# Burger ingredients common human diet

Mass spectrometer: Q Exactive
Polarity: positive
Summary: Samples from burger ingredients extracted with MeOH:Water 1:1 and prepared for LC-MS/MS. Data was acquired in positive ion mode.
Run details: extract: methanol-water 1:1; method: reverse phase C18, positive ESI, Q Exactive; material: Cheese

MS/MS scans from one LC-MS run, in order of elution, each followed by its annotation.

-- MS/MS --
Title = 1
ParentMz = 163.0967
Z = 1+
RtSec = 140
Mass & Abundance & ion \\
71.0495 & 999 & C4H7O+ (loss of C3H8O3) \\
145.0860 & 392 & C7H13O3+ (loss of H2O) \\
89.0599 & 271 & C4H9O2+ (loss of C3H6O2) \\
57.0341 & 174 & C3H5O+ \\
75.0445 & 22 &  \\
139.9822 & 17 &  \\
149.0122 & 17 &  \\
53.0028 & 12 &  \\
ID: The ion is C7H15O4+. Class: Glycerolipids. Confidence 1.00.

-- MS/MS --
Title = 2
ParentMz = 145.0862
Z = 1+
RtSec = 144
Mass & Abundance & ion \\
71.0495 & 999 & C4H7O+ (loss of C3H6O2) \\
57.0341 & 619 & C3H5O+ (loss of C4H8O2) \\
145.0861 & 589 & precursor \\
89.0599 & 539 & C4H9O2+ (loss of C3H4O) \\
99.0442 & 254 & C5H7O2+ (loss of C2H6O) \\
127.0391 & 65 &  \\
122.0194 & 44 &  \\
100.1122 & 38 &  \\
121.9664 & 23 &  \\
85.0285 & 19 &  \\
81.0337 & 17 &  \\
53.0028 & 11 &  \\
ID: The ion is C7H13O3+. Confidence 1.00.

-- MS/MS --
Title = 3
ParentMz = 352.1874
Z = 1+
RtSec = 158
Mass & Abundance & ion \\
86.0966 & 999 & C5H12N+ \\
182.0815 & 519 & C9H12NO3+ \\
136.0758 & 300 & C8H10NO+ \\
239.1030 & 264 & C11H15N2O4+ \\
165.0549 & 203 & C9H9O3+ \\
171.1133 & 189 & C8H15N2O2+ \\
193.0973 & 113 & C10H13N2O2+ \\
143.1187 & 72 & C7H15N2O+ \\
352.1883 & 67 & precursor \\
300.2398 & 18 &  \\
174.1849 & 18 &  \\
67.0753 & 15 &  \\
ID: Ion C17H26N3O5+, likely [M+H]+ of C17H25N3O5; structure open. Class: Polypeptides. Confidence 0.97.
Candidates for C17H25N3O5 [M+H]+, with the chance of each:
  Leu-Gly-Tyr, CC(C)CC(N)C(=O)NCC(=O)NC(Cc1ccc(O)cc1)C(=O)O 51%
  Ile-Gly-Tyr, CCC(C)C(N)C(=O)NCC(=O)NC(Cc1ccc(O)cc1)C(=O)O 7%
  Gly-Leu-Tyr, CC(C)CC(NC(=O)CN)C(=O)NC(Cc1ccc(O)cc1)C(=O)O 4%
  none of these 38%

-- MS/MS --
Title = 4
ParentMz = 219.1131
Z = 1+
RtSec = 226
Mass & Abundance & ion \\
120.0809 & 999 & C8H10N+ (loss of C4H5NO2) \\
219.1130 & 217 & precursor \\
191.1178 & 150 & C11H15N2O+ (loss of CO) \\
146.0965 & 108 & C10H12N+ (loss of C2H3NO2) \\
174.0916 & 58 & C11H12NO+ (loss of CH3NO) \\
72.0448 & 28 &  \\
128.0583 & 22 &  \\
91.0543 & 19 &  \\
131.0497 & 13 &  \\
ID: The ion is C12H15N2O2+. Class: Carboxylic acids and derivatives. Confidence 1.00.
Candidates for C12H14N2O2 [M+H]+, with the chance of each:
  Cyclo(L-Phe-Ala), CC1NC(=O)C(Cc2ccccc2)NC1=O 46%
  none of these 54%

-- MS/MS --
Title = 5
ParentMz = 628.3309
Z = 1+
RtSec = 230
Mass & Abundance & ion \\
302.1350 & 999 & C12H20N3O6+ \\
70.0656 & 790 & C4H8N+ \\
228.1347 & 385 & C10H18N3O3+ \\
86.0968 & 235 & C5H12N+ \\
155.0815 & 228 & C7H11N2O2+ \\
211.1077 & 107 & C10H15N2O3+ \\
205.0820 & 95 & C7H13N2O5+ \\
72.0810 & 67 & C4H10N+ \\
183.1122 & 61 & C9H15N2O2+ \\
401.2034 & 55 & C17H29N4O7+ \\
127.0870 & 43 & C6H11N2O+ \\
327.2027 & 40 &  \\
589.0191 & 31 &  \\
224.9237 & 30 &  \\
109.9288 & 26 &  \\
ID: Ion C27H46N7O10+, likely [M+H]+ of C27H45N7O10; structure open. Class: Carboxylic acids and derivatives. Confidence 1.00.

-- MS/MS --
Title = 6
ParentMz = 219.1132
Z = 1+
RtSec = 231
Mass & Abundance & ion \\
120.0810 & 999 & C8H10N+ (loss of C4H5NO2) \\
219.1132 & 240 & precursor \\
191.1180 & 153 & C11H15N2O+ (loss of CO) \\
146.0967 & 95 & C10H12N+ (loss of C2H3NO2) \\
174.0915 & 69 & C11H12NO+ (loss of CH3NO) \\
72.0448 & 28 &  \\
128.0582 & 26 &  \\
91.0544 & 20 &  \\
131.0492 & 17 &  \\
ID: The ion is C12H15N2O2+. Class: Carboxylic acids and derivatives. Confidence 1.00.
Candidates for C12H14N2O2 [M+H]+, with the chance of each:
  Cyclo(L-Phe-Ala), CC1NC(=O)C(Cc2ccccc2)NC1=O 46%
  none of these 54%

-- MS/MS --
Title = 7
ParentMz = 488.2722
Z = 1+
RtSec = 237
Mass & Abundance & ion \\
86.0966 & 999 & C5H12N+ \\
244.0931 & 360 & C9H14N3O5+ \\
226.0826 & 343 & C9H12N3O4+ \\
84.0446 & 259 & C4H6NO+ \\
245.1860 & 145 & C12H25N2O3+ \\
294.1449 & 144 & C14H20N3O4+ \\
311.1722 & 130 & C14H23N4O4+ \\
339.1664 & 119 & C15H23N4O5+ \\
102.0550 & 108 & C4H8NO2+ \\
199.0721 & 93 & C8H11N2O4+ \\
357.1781 & 79 & C15H25N4O6+ \\
209.0562 & 72 & C9H9N2O4+ \\
181.0611 & 62 & C8H9N2O3+ \\
132.1020 & 54 & C6H14NO2+ \\
227.0668 & 45 & C9H11N2O5+ \\
183.1134 & 43 & C9H15N2O2+ \\
157.0600 & 36 &  \\
407.2305 & 34 &  \\
ID: Ion C21H38N5O8+, likely [M+H]+ of C21H37N5O8; structure open. Class: Polypeptides. Confidence 1.00.

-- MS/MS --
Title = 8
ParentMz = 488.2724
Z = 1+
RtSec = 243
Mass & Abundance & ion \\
86.0966 & 999 & C5H12N+ \\
226.0825 & 357 & C9H12N3O4+ \\
244.0931 & 344 & C9H14N3O5+ \\
84.0447 & 291 & C4H6NO+ \\
245.1863 & 156 & C12H25N2O3+ \\
311.1719 & 136 & C14H23N4O4+ \\
294.1453 & 134 & C14H20N3O4+ \\
102.0551 & 126 & C4H8NO2+ \\
339.1670 & 125 & C15H23N4O5+ \\
199.0716 & 114 & C8H11N2O4+ \\
181.0608 & 101 & C8H9N2O3+ \\
357.1778 & 64 & C15H25N4O6+ \\
209.0562 & 58 & C9H9N2O4+ \\
132.1019 & 54 & C6H14NO2+ \\
200.1394 & 48 & C9H18N3O2+ \\
227.0662 & 48 & C9H11N2O5+ \\
183.1124 & 44 & C9H15N2O2+ \\
407.2309 & 42 & C20H31N4O5+ (loss of CH7NO3) \\
ID: Ion C21H38N5O8+, likely [M+H]+ of C21H37N5O8; structure open. Class: Polypeptides. Confidence 1.00.

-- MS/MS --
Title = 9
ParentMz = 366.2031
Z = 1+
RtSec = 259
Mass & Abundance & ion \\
86.0966 & 999 & C5H12N+ \\
166.0864 & 512 & C9H12NO2+ \\
253.1185 & 445 & C12H17N2O4+ \\
201.1235 & 438 & C9H17N2O3+ \\
173.1288 & 381 & C8H17N2O2+ \\
120.0809 & 313 & C8H10N+ \\
60.0449 & 117 & C2H6NO+ \\
207.1126 & 103 & C11H15N2O2+ \\
125.1077 & 81 & C7H13N2+ \\
155.1179 & 71 & C8H15N2O+ \\
235.1078 & 41 & C12H15N2O3+ \\
128.1069 & 32 &  \\
366.2032 & 25 & precursor \\
348.1909 & 21 &  \\
70.0656 & 19 &  \\
172.0756 & 18 &  \\
217.0974 & 15 &  \\
180.0064 & 13 &  \\
ID: Ion C18H28N3O5+, likely [M+H]+ of C18H27N3O5; structure open. Class: Polypeptides. Confidence 0.97.
Candidates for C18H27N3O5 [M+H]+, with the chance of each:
  Ile-Ser-Phe, CCC(C)C(N)C(=O)NC(CO)C(=O)NC(Cc1ccccc1)C(=O)O 50%
  Leu-Ser-Phe, CC(C)CC(N)C(=O)NC(CO)C(=O)NC(Cc1ccccc1)C(=O)O 12%
  none of these 38%

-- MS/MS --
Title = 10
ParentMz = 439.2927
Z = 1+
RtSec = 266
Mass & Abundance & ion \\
70.0656 & 999 & C4H8N+ \\
326.2086 & 514 & C16H28N3O4+ \\
229.1551 & 506 & C11H21N2O3+ \\
211.1446 & 417 & C11H19N2O2+ \\
183.1495 & 367 & C10H19N2O+ \\
86.0967 & 284 & C5H12N+ \\
98.0603 & 114 & C5H8NO+ \\
126.0553 & 101 & C6H8NO2+ \\
439.2935 & 99 & precursor \\
195.1132 & 27 &  \\
167.1548 & 20 &  \\
ID: Ion C22H39N4O5+, likely [M+H]+ of C22H38N4O5; structure open. Class: Polypeptides. Confidence 1.00.
Candidates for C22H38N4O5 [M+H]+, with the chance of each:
  CC(C)CC(N)C(=O)N1CCCC1C(=O)N1CCCC1C(=O)NC(CC(C)C)C(=O)O 4%
  CCC(C)C(NC(=O)C1CCCN1C(=O)C1CCCN1C(=O)C(N)CC(C)C)C(=O)O (in silico) 4%
  CCC(C)C(N)C(=O)N1CCCC1C(=O)N1CCCC1C(=O)NC(C(=O)O)C(C)CC (in silico) 3%
  CCC(C)C(N)C(=O)N1CCCC1C(=O)N1CCCC1C(=O)NC(CC(C)C)C(=O)O (in silico) 3%
  none of these 86%

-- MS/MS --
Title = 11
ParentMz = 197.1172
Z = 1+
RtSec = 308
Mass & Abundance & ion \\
197.1171 & 999 & precursor \\
179.1069 & 925 & C11H15O2+ (loss of H2O) \\
135.1169 & 537 & C10H15+ (loss of CH2O3) \\
133.1013 & 291 & C10H13+ (loss of CH2O2 + H2O) \\
161.0962 & 277 & C11H13O+ (loss of 2 H2O) \\
107.0857 & 272 & C8H11+ (loss of C3H6O3) \\
113.9637 & 149 &  \\
93.0701 & 83 & C7H9+ \\
114.9662 & 75 &  \\
151.1118 & 43 & C10H15O+ (loss of CH2O2) \\
105.0699 & 40 & C8H9+ (loss of C3H8O3) \\
137.0961 & 38 & C9H13O+ (loss of C2H4O2) \\
131.9740 & 38 &  \\
72.9374 & 33 &  \\
121.0647 & 32 & C8H9O+ (loss of C3H8O2) \\
137.0599 & 32 & C8H9O2+ (loss of C3H8O) \\
91.0542 & 28 & C7H7+ \\
119.0854 & 28 & C9H11+ (loss of C2H6O3) \\
ID: Level 2: Loliolide | C11H16O3 | [M+H]+ | CC1(C)CC(O)CC2(C)OC(=O)C=C12. Compound class: Organoheterocyclic compounds > Benzofurans.

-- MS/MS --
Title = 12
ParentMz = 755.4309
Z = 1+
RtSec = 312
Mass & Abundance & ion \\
70.0655 & 999 & C4H8N+ \\
226.1188 & 797 & C10H16N3O3+ \\
355.1617 & 377 &  \\
115.0868 & 339 & C5H11N2O+ \\
198.1241 & 150 & C9H16N3O2+ \\
86.0967 & 105 & C5H12N+ \\
258.1086 & 80 & C10H16N3O5+ \\
454.2297 & 80 &  \\
72.0812 & 65 & C4H10N+ \\
585.3254 & 57 & C26H45N6O9+ \\
84.0448 & 50 & C4H6NO+ \\
132.1019 & 46 & C6H14NO2+ \\
101.0709 & 46 & C4H9N2O+ \\
143.1182 & 45 & C7H15N2O+ \\
201.1237 & 44 & C9H17N2O3+ \\
525.2665 & 31 &  \\
240.0989 & 29 &  \\
241.0816 & 28 &  \\
ID: Ion C34H59N8O11+, likely [M+H]+ of C34H58N8O11; structure open. Confidence 0.97.

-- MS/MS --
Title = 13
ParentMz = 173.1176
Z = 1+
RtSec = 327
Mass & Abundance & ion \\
71.0859 & 999 & C5H11+ \\
99.0805 & 628 & C6H11O+ (loss of C3H6O2) \\
173.1174 & 615 & precursor \\
57.0341 & 402 & C3H5O+ \\
117.0911 & 367 & C6H13O2+ (loss of C3H4O) \\
150.0143 & 156 &  \\
89.0598 & 99 & C4H9O2+ (loss of C5H8O) \\
122.0192 & 84 &  \\
132.0034 & 66 &  \\
100.1123 & 45 &  \\
75.0443 & 39 &  \\
87.0441 & 37 &  \\
109.1012 & 29 &  \\
113.9637 & 23 &  \\
131.9300 & 22 &  \\
81.0702 & 21 &  \\
148.9774 & 20 &  \\
55.0549 & 20 &  \\
ID: The ion is C9H17O3+. Confidence 1.00.
Candidates, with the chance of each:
  [(2R)-2,3-dihydroxypropyl] hexanoate, CCCCCC(=O)OCC(O)CO as [M+H-H2O]+ 28%
  oxiran-2-ylmethyl hexanoate, CCCCCC(=O)OCC1CO1 as [M+H]+ 7%
  none of these 65%

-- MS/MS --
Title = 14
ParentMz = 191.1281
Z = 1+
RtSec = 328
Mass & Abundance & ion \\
71.0859 & 999 & C5H11+ \\
99.0806 & 647 & C6H11O+ (loss of C3H8O3) \\
173.1176 & 272 & C9H17O3+ (loss of H2O) \\
117.0912 & 150 & C6H13O2+ (loss of C3H6O2) \\
57.0341 & 78 & C3H5O+ \\
167.9769 & 66 &  \\
139.9824 & 38 &  \\
75.0445 & 26 &  \\
89.0599 & 20 &  \\
116.9662 & 18 &  \\
108.9046 & 15 &  \\
105.9630 & 12 &  \\
101.0599 & 12 &  \\
149.9306 & 11 &  \\
ID: Ion C9H19O4+, likely [M+H]+ of C9H18O4; structure open. Confidence 0.99.
Candidates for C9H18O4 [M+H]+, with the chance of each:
  [(2R)-2,3-dihydroxypropyl] hexanoate, CCCCCC(=O)OCC(O)CO 49%
  none of these 51%

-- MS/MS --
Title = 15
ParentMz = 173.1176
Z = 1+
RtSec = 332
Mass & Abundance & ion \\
71.0859 & 999 & C5H11+ \\
99.0806 & 629 & C6H11O+ (loss of C3H6O2) \\
173.1175 & 609 & precursor \\
117.0912 & 378 & C6H13O2+ (loss of C3H4O) \\
57.0341 & 366 & C3H5O+ \\
89.0599 & 84 & C4H9O2+ (loss of C5H8O) \\
150.0145 & 63 &  \\
87.0443 & 42 & C4H7O2+ (loss of C5H10O) \\
75.0443 & 37 &  \\
122.0194 & 33 &  \\
109.1013 & 30 &  \\
132.0036 & 26 &  \\
81.0701 & 16 &  \\
100.1120 & 13 &  \\
128.1433 & 12 &  \\
113.9639 & 11 &  \\
149.9408 & 11 &  \\
ID: The ion is C9H17O3+. Confidence 1.00.
Candidates, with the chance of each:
  [(2R)-2,3-dihydroxypropyl] hexanoate, CCCCCC(=O)OCC(O)CO as [M+H-H2O]+ 28%
  oxiran-2-ylmethyl hexanoate, CCCCCC(=O)OCC1CO1 as [M+H]+ 7%
  none of these 65%

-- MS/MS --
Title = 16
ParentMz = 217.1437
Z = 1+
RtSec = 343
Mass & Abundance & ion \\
117.0548 & 999 & C5H9O3+ \\
57.0341 & 721 & C3H5O+ \\
61.0289 & 163 & C2H5O2+ \\
83.0858 & 88 & C6H11+ \\
217.1433 & 68 & precursor \\
55.0549 & 61 & C4H7+ \\
97.1012 & 36 &  \\
125.0964 & 36 &  \\
75.0444 & 25 &  \\
107.0855 & 12 &  \\
176.0138 & 11 &  \\
ID: Ion C11H21O4+, likely [M+H]+ of C11H20O4; structure open. Confidence 0.96.

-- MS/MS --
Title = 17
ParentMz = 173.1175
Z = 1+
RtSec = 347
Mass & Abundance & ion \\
71.0859 & 999 & C5H11+ \\
173.1175 & 636 & precursor \\
99.0806 & 597 & C6H11O+ (loss of C3H6O2) \\
117.0912 & 365 & C6H13O2+ (loss of C3H4O) \\
57.0341 & 361 & C3H5O+ \\
150.0144 & 175 &  \\
89.0598 & 89 & C4H9O2+ (loss of C5H8O) \\
122.0192 & 87 &  \\
132.0035 & 70 &  \\
100.1123 & 60 &  \\
109.1015 & 52 & C8H13+ (loss of CH2O2 + H2O) \\
75.0444 & 46 & C3H7O2+ (loss of C6H10O) \\
87.0442 & 37 &  \\
149.9404 & 29 &  \\
81.0701 & 28 &  \\
130.9663 & 23 &  \\
113.9639 & 22 &  \\
148.9769 & 21 &  \\
ID: The ion is C9H17O3+. Confidence 1.00.
Candidates, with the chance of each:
  [(2R)-2,3-dihydroxypropyl] hexanoate, CCCCCC(=O)OCC(O)CO as [M+H-H2O]+ 28%
  oxiran-2-ylmethyl hexanoate, CCCCCC(=O)OCC1CO1 as [M+H]+ 7%
  none of these 65%

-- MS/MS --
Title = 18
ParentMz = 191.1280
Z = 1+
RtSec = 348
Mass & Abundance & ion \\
71.0859 & 999 & C5H11+ \\
99.0806 & 675 & C6H11O+ (loss of C3H8O3) \\
173.1175 & 245 & C9H17O3+ (loss of H2O) \\
117.0912 & 163 & C6H13O2+ (loss of C3H6O2) \\
167.9772 & 66 &  \\
57.0341 & 64 & C3H5O+ \\
139.9821 & 34 &  \\
89.0598 & 28 &  \\
108.9042 & 25 &  \\
116.9664 & 22 &  \\
75.0445 & 19 &  \\
149.9305 & 19 &  \\
105.9629 & 17 &  \\
53.0029 & 12 &  \\
81.0702 & 11 &  \\
ID: Ion C9H19O4+, likely [M+H]+ of C9H18O4; structure open. Confidence 0.99.
Candidates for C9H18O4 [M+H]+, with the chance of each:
  [(2R)-2,3-dihydroxypropyl] hexanoate, CCCCCC(=O)OCC(O)CO 49%
  none of these 51%

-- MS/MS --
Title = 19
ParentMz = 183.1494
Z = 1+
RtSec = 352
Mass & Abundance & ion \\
72.0811 & 999 & C4H10N+ \\
100.0758 & 506 & C5H10NO+ (loss of C5H9N) \\
57.0704 & 184 & C4H9+ \\
156.1385 & 105 & C9H18NO+ (loss of HCN) \\
83.0493 & 47 & C5H7O+ \\
55.0548 & 20 &  \\
183.1494 & 18 & precursor \\
84.0810 & 17 &  \\
85.0649 & 11 &  \\
ID: The ion is C10H19N2O+. Confidence 1.00.

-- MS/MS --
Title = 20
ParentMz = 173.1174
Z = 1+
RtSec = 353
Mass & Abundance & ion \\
71.0859 & 999 & C5H11+ \\
173.1175 & 661 & precursor \\
99.0806 & 646 & C6H11O+ (loss of C3H6O2) \\
117.0911 & 392 & C6H13O2+ (loss of C3H4O) \\
57.0341 & 386 & C3H5O+ \\
89.0598 & 86 & C4H9O2+ (loss of C5H8O) \\
87.0442 & 48 & C4H7O2+ (loss of C5H10O) \\
75.0444 & 40 & C3H7O2+ (loss of C6H10O) \\
150.0146 & 16 &  \\
81.0702 & 16 &  \\
55.0548 & 12 &  \\
ID: The ion is C9H17O3+. Confidence 1.00.

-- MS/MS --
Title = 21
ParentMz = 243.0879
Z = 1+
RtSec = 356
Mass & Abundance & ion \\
243.0881 & 999 & precursor \\
172.0872 & 135 & C10H10N3+ (loss of C2HNO2) \\
216.0771 & 128 & C11H10N3O2+ (loss of HCN) \\
200.0820 & 36 & C11H10N3O+ (loss of HNCO) \\
198.0666 & 16 & C11H8N3O+ (loss of CH3NO) \\
190.0976 & 8 &  \\
218.0918 & 8 &  \\
ID: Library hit: lumichrome; C12H10N4O2; [M+H]+; Cc1cc2nc3nc(O)nc(O)c3nc2cc1C. No standard was run, so an isomer is possible. Class: Organoheterocyclic compounds / Pteridines and derivatives.

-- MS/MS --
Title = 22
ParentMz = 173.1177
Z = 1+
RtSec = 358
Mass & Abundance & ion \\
71.0859 & 999 & C5H11+ \\
99.0806 & 665 & C6H11O+ (loss of C3H6O2) \\
173.1176 & 619 & precursor \\
57.0341 & 356 & C3H5O+ \\
117.0912 & 348 & C6H13O2+ (loss of C3H4O) \\
150.0145 & 330 &  \\
122.0195 & 212 &  \\
109.1011 & 180 & C8H13+ (loss of CH2O2 + H2O) \\
132.0037 & 167 &  \\
89.0599 & 88 & C4H9O2+ (loss of C5H8O) \\
100.1123 & 83 &  \\
149.9411 & 56 &  \\
149.9795 & 51 &  \\
113.9639 & 46 &  \\
67.0546 & 46 & C5H7+ \\
75.0443 & 41 & C3H7O2+ (loss of C6H10O) \\
148.9771 & 40 &  \\
130.9665 & 39 &  \\
ID: The ion is C9H17O3+. Confidence 1.00.
Candidates, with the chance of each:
  [(2R)-2,3-dihydroxypropyl] hexanoate, CCCCCC(=O)OCC(O)CO as [M+H-H2O]+ 28%
  oxiran-2-ylmethyl hexanoate, CCCCCC(=O)OCC1CO1 as [M+H]+ 7%
  none of these 65%

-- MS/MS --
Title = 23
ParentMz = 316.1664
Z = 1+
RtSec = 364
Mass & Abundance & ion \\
298.1555 & 999 & C17H20N3O2+ (loss of H2O) \\
316.1657 & 556 & precursor \\
171.1130 & 331 & C8H15N2O2+ \\
175.0869 & 300 & C10H11N2O+ \\
270.1603 & 271 & C16H20N3O+ (loss of CH2O2) \\
157.0762 & 234 & C10H9N2+ \\
155.1182 & 175 & C8H15N2O+ \\
158.0603 & 147 & C10H8NO+ \\
243.1499 & 142 & C15H19N2O+ (loss of C2H3NO2) \\
86.0966 & 140 & C5H12N+ \\
130.0654 & 137 & C9H8N+ \\
146.0602 & 132 & C9H8NO+ \\
183.1128 & 109 & C9H15N2O2+ \\
134.0602 & 74 & C8H8NO+ \\
288.1715 & 60 & C16H22N3O2+ (loss of CO) \\
185.0713 & 51 & C11H9N2O+ \\
127.1231 & 42 & C7H15N2+ \\
195.1128 & 30 & C10H15N2O2+ \\
ID: C17H21N3O3, [M+H]+, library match (level 2). SMILES CC(C)CC1NC(=O)C2CC3(O)c4ccccc4NC3N2C1=O Isomers are not excluded. (Organoheterocyclic compounds / Indoles and derivatives)

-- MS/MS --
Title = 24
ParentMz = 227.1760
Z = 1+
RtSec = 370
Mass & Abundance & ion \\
86.0966 & 999 & C5H12N+ \\
227.1757 & 770 & precursor \\
182.1542 & 248 & C11H20NO+ (loss of CH3NO) \\
199.1806 & 242 & C11H23N2O+ (loss of CO) \\
154.1592 & 235 & C10H20N+ (loss of C2H3NO2) \\
114.0915 & 107 & C6H12NO+ \\
69.0704 & 41 & C5H9+ \\
98.0965 & 19 &  \\
72.0447 & 15 &  \\
71.0860 & 13 &  \\
95.0857 & 11 &  \\
ID: The ion is C12H23N2O2+. Class: Carboxylic acids and derivatives. Confidence 1.00.

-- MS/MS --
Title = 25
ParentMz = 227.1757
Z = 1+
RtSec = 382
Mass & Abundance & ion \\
86.0966 & 999 & C5H12N+ \\
227.1756 & 789 & precursor \\
182.1541 & 381 & C11H20NO+ (loss of CH3NO) \\
199.1806 & 164 & C11H23N2O+ (loss of CO) \\
154.1592 & 146 & C10H20N+ (loss of C2H3NO2) \\
114.0915 & 140 & C6H12NO+ \\
98.0966 & 32 &  \\
72.0448 & 25 &  \\
71.0858 & 12 &  \\
143.1180 & 10 &  \\
ID: The ion is C12H23N2O2+. Class: Carboxylic acids and derivatives. Confidence 1.00.

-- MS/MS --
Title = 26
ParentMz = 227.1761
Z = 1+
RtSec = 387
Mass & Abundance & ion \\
86.0966 & 999 & C5H12N+ \\
227.1759 & 859 & precursor \\
182.1543 & 394 & C11H20NO+ (loss of CH3NO) \\
154.1592 & 168 & C10H20N+ (loss of C2H3NO2) \\
199.1813 & 150 & C11H23N2O+ (loss of CO) \\
114.0916 & 145 & C6H12NO+ \\
81.0701 & 49 & C6H9+ \\
111.0444 & 46 & C6H7O2+ \\
98.0966 & 44 & C6H12N+ \\
181.1219 & 40 &  \\
153.1279 & 34 &  \\
135.1171 & 33 &  \\
95.0858 & 30 &  \\
93.0701 & 24 &  \\
109.1021 & 24 &  \\
191.1070 & 23 &  \\
203.9389 & 22 &  \\
131.0406 & 21 &  \\
ID: Ion C12H23N2O2+, likely [M+H]+ of C12H22N2O2; structure open. Class: Carboxylic acids and derivatives. Confidence 0.96.
Candidates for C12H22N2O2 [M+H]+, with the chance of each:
  Cyclo(L-leucyl-leucyl), CC(C)CC1NC(=O)C(CC(C)C)NC1=O 51%
  Cyclo-(Leu-Ile), CCC(C)C1N=C(O)C(CC(C)C)N=C1O 4%
  none of these 45%

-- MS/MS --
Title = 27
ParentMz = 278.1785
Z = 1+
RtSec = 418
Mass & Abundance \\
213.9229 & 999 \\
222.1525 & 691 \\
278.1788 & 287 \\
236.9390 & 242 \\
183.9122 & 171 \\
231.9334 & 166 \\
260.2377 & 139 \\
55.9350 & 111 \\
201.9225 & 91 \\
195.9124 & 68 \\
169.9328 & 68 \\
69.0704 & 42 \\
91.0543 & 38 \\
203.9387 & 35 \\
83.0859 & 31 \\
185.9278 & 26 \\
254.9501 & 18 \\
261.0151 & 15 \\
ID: Unassigned.

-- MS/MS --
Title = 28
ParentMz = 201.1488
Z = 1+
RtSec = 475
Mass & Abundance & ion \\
57.0705 & 999 & C4H9+ \\
201.1487 & 550 & precursor \\
127.1119 & 348 & C8H15O+ (loss of C3H6O2) \\
57.0341 & 309 & C3H5O+ \\
109.1014 & 171 & C8H13+ (loss of C3H8O3) \\
145.1225 & 168 & C8H17O2+ (loss of C3H4O) \\
89.0599 & 145 &  \\
128.9510 & 125 &  \\
137.1328 & 110 & C10H17+ (loss of CH2O2 + H2O) \\
81.0702 & 109 & C6H9+ \\
129.9534 & 104 &  \\
67.0547 & 95 & C5H7+ \\
95.0856 & 85 & C7H11+ \\
147.1174 & 63 & C11H15+ (loss of 3 H2O) \\
159.9637 & 60 &  \\
146.9615 & 53 &  \\
147.9640 & 49 &  \\
135.9457 & 44 &  \\
ID: The ion is C11H21O3+. Confidence 1.00.

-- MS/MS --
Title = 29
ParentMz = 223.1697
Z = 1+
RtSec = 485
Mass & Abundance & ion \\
71.0859 & 999 & C5H11+ \\
99.0806 & 884 & C6H11O+ \\
205.1593 & 558 & C14H21O+ (loss of H2O) \\
223.1695 & 530 & precursor \\
107.0857 & 342 & C8H11+ \\
187.1483 & 306 & C14H19+ (loss of 2 H2O) \\
121.1012 & 265 & C9H13+ \\
149.0964 & 240 & C10H13O+ (loss of C4H10O) \\
135.0807 & 240 & C9H11O+ (loss of C5H12O) \\
79.0545 & 223 & C6H7+ \\
93.0700 & 220 & C7H9+ \\
95.0855 & 216 & C7H11+ \\
81.0701 & 203 & C6H9+ \\
163.1481 & 201 & C12H19+ (loss of C2H4O2) \\
109.1014 & 186 & C8H13+ \\
109.0653 & 146 & C7H9O+ \\
199.9975 & 142 &  \\
145.1018 & 113 & C11H13+ (loss of C3H10O2) \\
ID: The ion is C14H23O2+. Confidence 0.99.
